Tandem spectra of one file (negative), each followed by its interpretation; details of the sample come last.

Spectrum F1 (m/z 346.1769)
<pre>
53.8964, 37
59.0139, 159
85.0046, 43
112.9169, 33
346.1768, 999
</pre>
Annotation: The ion is C18H24N3O4-. Eluted at 6.7 min. CE 30.
Annotated peaks: 59.0139 C2H3O2- | 85.0046 C2HN2O2- | 346.1768 C18H24N3O4- (precursor)

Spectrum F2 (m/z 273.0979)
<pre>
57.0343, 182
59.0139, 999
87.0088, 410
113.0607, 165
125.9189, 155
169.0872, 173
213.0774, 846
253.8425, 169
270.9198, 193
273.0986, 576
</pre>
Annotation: The ion is C12H17O7-. Eluted at 6.7 min. CE 30.
Annotated peaks: 57.0343 C3H5O- | 59.0139 C2H3O2- | 87.0088 C3H3O3- | 113.0607 C6H9O2- | 169.0872 C9H13O3- | 213.0774 C10H13O5- | 273.0986 C12H17O7- (precursor)

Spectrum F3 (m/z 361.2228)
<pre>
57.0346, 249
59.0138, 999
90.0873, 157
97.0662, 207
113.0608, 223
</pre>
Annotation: The ion is C18H33O7-. Eluted at 6.7 min. CE 30.
Annotated peaks: 57.0346 C3H5O- | 59.0138 C2H3O2- | 97.0662 C6H9O- | 113.0608 C6H9O2-

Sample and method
Sample origin: Caenorhabditis elegans
Instrument: Thermo Orbitrap ID-X Tribrid
Method: negative mode lipidomics, C18
Material: whole worms (day 1 adults)
Genotype: wild type
Time: day 1 adult
Medium: NGM plates with OP50, 51 mM NaCl
This injection: sample source: C.Elegans tissue
Data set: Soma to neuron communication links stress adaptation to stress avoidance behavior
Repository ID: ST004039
